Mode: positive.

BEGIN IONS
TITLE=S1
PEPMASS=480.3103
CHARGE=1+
83.0880 33
89.0613 39
170.1106 40
247.2415 36
339.2908 999 C21H39O3+
340.2936 230
341.2968 37
462.3122 31
480.3110 106 C23H47NO7P+ (precursor)
END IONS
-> LPE 18:1, C23H46NO7P, [M+H]+; lysophosphatidylethanolamine by its class-specific fragments. Elutes at 353 s.

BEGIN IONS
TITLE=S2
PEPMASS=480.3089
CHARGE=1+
89.0587 63
133.0855 47 C6H13O3+
216.0596 46
265.2552 41 C18H33O+
308.2918 48
327.2081 34
339.2900 999 C21H39O3+
340.2939 275
341.3042 42 C21H41O3+
385.1804 34
419.2587 36
462.2965 98
463.3001 45
467.3586 173
480.3070 497 C23H47NO7P+ (precursor)
END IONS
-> [M+H]+ of LPE 18:1, C23H46NO7P (rule-based lipid annotation). Elutes at 357 s.

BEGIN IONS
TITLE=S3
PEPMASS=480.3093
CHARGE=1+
216.0678 64
308.2965 77 C20H38NO+
339.2900 999 C21H39O3+
340.2937 164
419.2573 47 C21H40O6P+
462.2972 196 C23H45NO6P+
463.2974 72
467.3609 78
480.3099 612 C23H47NO7P+ (precursor)
END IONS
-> LPE 18:1, C23H46NO7P, [M+H]+; lysophosphatidylethanolamine by its class-specific fragments. Elutes at 358 s.

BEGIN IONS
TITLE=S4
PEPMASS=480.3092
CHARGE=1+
81.0727 42
133.0871 38
155.0107 48 C3H8O5P+
265.2548 35
308.2943 108 C20H38NO+
309.3005 44
339.2906 999 C21H39O3+
340.2924 280
419.2623 75
420.2575 44
462.2982 286 C23H45NO6P+
463.3003 50
467.3608 34
480.3092 845 C23H47NO7P+ (precursor)
END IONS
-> Level 3: LPE 18:1 | C23H46NO7P | [M+H]+. Double-bond position and branching are not determined. Elutes at 359 s.

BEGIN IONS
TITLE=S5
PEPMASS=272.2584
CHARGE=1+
87.0455 50
90.0913 188 C4H12NO+
95.0853 70 C7H11+
115.0566 39
135.1129 50
165.1239 56
182.1226 74
195.1381 70
211.1746 76
212.2144 47
215.1802 47
217.1916 47
225.2210 95 C15H29O+
230.1913 39
230.2496 640 C14H32NO+
231.2534 134
238.1963 35
254.2478 122 C16H32NO+
255.1655 50
255.1904 70
255.2498 66
272.2600 999 C16H34NO2+ (precursor)
END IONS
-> Composition C16H34NO2+; not identified further. Elutes at 361 s.

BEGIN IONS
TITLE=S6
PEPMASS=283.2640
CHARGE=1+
83.0859 366 C6H11+
85.1013 277 C6H13+
95.0848 242
97.0652 187 C6H9O+
97.1019 327 C7H13+
109.1013 216 C8H13+
111.0812 185 C7H11O+
121.1021 190 C9H13+
125.0962 199 C8H13O+
129.0916 187 C7H13O2+
135.1172 419 C10H15+
139.1123 273 C9H15O+
149.1334 291 C11H17+
153.1283 294 C10H17O+
163.1487 280
167.1442 243 C11H19O+
181.1580 195
247.2426 725 C18H31+
248.2475 195
265.2537 999 C18H33O+
266.2578 252
283.2623 214 C18H35O2+ (precursor)
END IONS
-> Composition C18H35O2+; not identified further. Elutes at 388 s.

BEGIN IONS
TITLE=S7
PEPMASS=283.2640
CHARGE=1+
81.0704 165 C6H9+
83.0864 359 C6H11+
85.1022 267 C6H13+
95.0859 255 C7H11+
97.1015 356 C7H13+
111.0807 158 C7H11O+
111.1175 177 C8H15+
121.1017 187 C9H13+
125.0976 207 C8H13O+
135.1172 258 C10H15+
139.1116 244 C9H15O+
149.1327 336 C11H17+
153.1278 259 C10H17O+
163.1486 282
167.1436 190 C11H19O+
177.1639 197
181.1599 200 C12H21O+
195.1761 167 C13H23O+
247.2421 825 C18H31+
265.2525 999 C18H33O+
266.2559 242
283.2649 218 C18H35O2+ (precursor)
END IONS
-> Composition C18H35O2+; not identified further. Elutes at 389 s.

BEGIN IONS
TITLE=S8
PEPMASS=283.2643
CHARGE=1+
81.0709 214 C6H9+
83.0861 320 C6H11+
85.1017 266 C6H13+
95.0863 188 C7H11+
97.0652 179 C6H9O+
97.1016 366 C7H13+
121.1016 261 C9H13+
125.0964 219 C8H13O+
129.0918 167 C7H13O2+
135.1173 309 C10H15+
139.1122 285 C9H15O+
149.1335 330 C11H17+
153.1283 236 C10H17O+
163.1485 244
167.1439 182 C11H19O+
177.1650 171
181.1588 259 C12H21O+
195.1765 195
247.2427 739 C18H31+
265.2539 999 C18H33O+
266.2565 305
283.2631 217 C18H35O2+ (precursor)
END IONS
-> Composition C18H35O2+; not identified further. Elutes at 390 s.

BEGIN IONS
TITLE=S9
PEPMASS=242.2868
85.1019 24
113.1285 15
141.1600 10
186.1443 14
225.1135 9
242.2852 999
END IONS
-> No annotation. Elutes at 423 s.

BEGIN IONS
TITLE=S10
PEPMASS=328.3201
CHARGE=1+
81.0763 84
90.0917 596 C4H12NO+
95.0849 59 C7H11+
107.0902 66
109.1004 35
110.1001 46
119.0848 39
121.1057 60
135.1177 37 C10H15+
149.1179 46
193.1581 49
207.1436 35
207.2014 51
208.2177 55
209.2222 46
265.1272 39
270.0994 42
309.2562 60
310.3052 75
326.2573 51
326.3776 81
328.3213 999 C20H42NO2+ (precursor)
END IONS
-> Composition C20H42NO2+; not identified further. Elutes at 429 s.
Candidates for C20H41NO2 [M+H]+, with the chance of each: N-(3-hydroxybutyl)hexadecanamide, CCCCCCCCCCCCCCCC(=O)NCCC(C)O, p=0.11 | none of these, p=0.89

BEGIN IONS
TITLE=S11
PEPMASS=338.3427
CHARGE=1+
81.0708 16 C6H9+
83.0860 45 C6H11+
85.1001 18
95.0859 22 C7H11+
97.0645 18 C6H9O+
97.1024 46 C7H13+
100.0763 16 C5H10NO+
107.0866 16 C8H11+
109.1018 20 C8H13+
111.1190 26
114.0911 31 C6H12NO+
121.1016 15 C9H13+
125.0952 29
128.1074 21 C7H14NO+
135.1171 34 C10H15+
139.1106 25
212.1984 20
303.3063 57 C22H39+
304.3150 21
321.3163 159 C22H41O+
322.3202 52
338.3425 999 C22H44NO+ (precursor)
END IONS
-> [M+H]+ of FA 22:1 amide, C22H43NO. Elutes at 503 s.

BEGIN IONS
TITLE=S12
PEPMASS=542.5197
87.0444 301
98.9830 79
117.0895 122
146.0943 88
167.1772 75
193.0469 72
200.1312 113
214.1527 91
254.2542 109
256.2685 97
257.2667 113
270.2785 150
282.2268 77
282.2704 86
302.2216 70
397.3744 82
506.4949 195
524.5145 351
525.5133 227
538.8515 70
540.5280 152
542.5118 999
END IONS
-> No annotation. Elutes at 544 s.

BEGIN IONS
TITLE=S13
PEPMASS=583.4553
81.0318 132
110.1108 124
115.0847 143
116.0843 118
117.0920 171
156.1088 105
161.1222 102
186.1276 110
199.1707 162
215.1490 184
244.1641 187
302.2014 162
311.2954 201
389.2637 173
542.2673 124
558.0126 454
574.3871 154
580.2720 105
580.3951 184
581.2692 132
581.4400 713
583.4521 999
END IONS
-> No confident match or formula. Elutes at 550 s.

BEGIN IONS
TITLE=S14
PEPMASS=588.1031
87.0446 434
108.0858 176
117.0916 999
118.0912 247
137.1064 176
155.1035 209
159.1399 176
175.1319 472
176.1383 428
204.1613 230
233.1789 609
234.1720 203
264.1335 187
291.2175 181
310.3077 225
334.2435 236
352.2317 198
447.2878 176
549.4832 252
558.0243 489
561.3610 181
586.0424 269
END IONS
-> No annotation. Elutes at 558 s.

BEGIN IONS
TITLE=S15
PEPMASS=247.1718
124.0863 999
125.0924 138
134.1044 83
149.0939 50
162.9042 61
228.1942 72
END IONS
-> No confident match or formula. Elutes at 564 s.

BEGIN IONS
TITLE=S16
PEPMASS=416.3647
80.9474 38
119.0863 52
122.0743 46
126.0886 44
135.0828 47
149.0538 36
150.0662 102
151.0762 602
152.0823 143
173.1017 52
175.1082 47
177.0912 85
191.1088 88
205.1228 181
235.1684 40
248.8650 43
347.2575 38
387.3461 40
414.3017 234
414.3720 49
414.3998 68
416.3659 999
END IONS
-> Unknown. Elutes at 565 s.

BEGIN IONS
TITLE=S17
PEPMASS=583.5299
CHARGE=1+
85.1006 38
121.1014 45 C9H13+
135.1188 41
153.1284 61 C10H17O+
157.1237 59 C9H17O2+
177.1649 36
213.1881 34
247.2410 96
265.2536 358 C18H33O+
266.2559 39
283.2639 999 C18H35O2+
284.2679 158
299.2531 33
529.4985 64 C36H65O2+
547.5062 52
558.0166 34
END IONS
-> Ion C36H71O5+, likely [M+H]+ of C36H70O5; structure open. Elutes at 573 s.
Candidates for C36H70O5 [M+H]+, with the chance of each: 12-(12-hydroxyoctadecanoyloxy)octadecanoic acid, CCCCCCC(O)CCCCCCCCCCC(=O)OC(CCCCCC)CCCCCCCCCCC(=O)O, p=0.13 | 12-(7-hydroxyoctadecanoyloxy)octadecanoic acid, CCCCCCCCCCCC(O)CCCCCC(=O)OC(CCCCCC)CCCCCCCCCCC(=O)O, p=0.06 | none of these, p=0.81

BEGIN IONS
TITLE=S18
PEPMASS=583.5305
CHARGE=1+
81.0692 35
85.1030 39
121.1028 51
125.0959 33
135.1173 83 C10H15+
139.1119 92 C9H15O+
153.1284 35
157.1239 46 C9H17O2+
181.1608 45
227.2055 38
247.2418 96 C18H31+
248.2500 42
265.2539 465 C18H33O+
266.2564 108
267.2658 39
283.2638 999 C18H35O2+
284.2661 182
299.2574 75 C18H35O3+
529.4971 63 C36H65O2+
547.5076 104 C36H67O3+
548.5151 39
581.2685 31
END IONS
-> Composition C36H71O5+; not identified further. Likely class: Fatty Acyls. Elutes at 573 s.

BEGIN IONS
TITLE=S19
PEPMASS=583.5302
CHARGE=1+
95.0884 30
97.1006 51 C7H13+
121.1019 60 C9H13+
122.1007 36
135.1168 51 C10H15+
163.1510 44
167.1436 67 C11H19O+
181.1595 36
185.1560 37
191.1789 33
209.1894 42
247.2439 143 C18H31+
265.2520 429 C18H33O+
266.2589 122
283.2646 999 C18H35O2+
284.2689 288
285.2774 37
529.4995 62 C36H65O2+
547.5055 97
580.4738 33
END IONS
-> Ion C36H71O5+, likely [M+H]+ of C36H70O5; structure open. Elutes at 574 s.
Candidates for C36H70O5 [M+H]+, with the chance of each: 12-(12-hydroxyoctadecanoyloxy)octadecanoic acid, CCCCCCC(O)CCCCCCCCCCC(=O)OC(CCCCCC)CCCCCCCCCCC(=O)O, p=0.13 | 12-(7-hydroxyoctadecanoyloxy)octadecanoic acid, CCCCCCCCCCCC(O)CCCCCC(=O)OC(CCCCCC)CCCCCCCCCCC(=O)O, p=0.06 | none of these, p=0.81

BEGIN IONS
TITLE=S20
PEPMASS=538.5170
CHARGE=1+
152.0696 71
252.2671 241
256.1631 62
256.2613 71
261.2220 88 C18H29O+
264.2694 999 C18H34N+
265.2747 355
266.2734 60
282.2826 482
283.2827 150
284.2285 57
284.2930 74
285.2836 71
308.2933 97
412.3727 85
423.9039 77
499.2831 57
502.5036 105
503.4904 57
504.4951 85
520.5106 420 C34H66NO2+
521.5128 292
END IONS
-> Cer 18:1;O2/16:0, C34H67NO3, [M+H]+; ceramide by its class-specific fragments. Double-bond positions are not determined. Elutes at 593 s.

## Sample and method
Source: Homo sapiens
Mass spectrometer: maXis
Study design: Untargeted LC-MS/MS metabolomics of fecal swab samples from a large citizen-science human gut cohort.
Material: feces
Extract: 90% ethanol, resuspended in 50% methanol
Clinical group: healthy
Data set: AmericanGut3K dataset
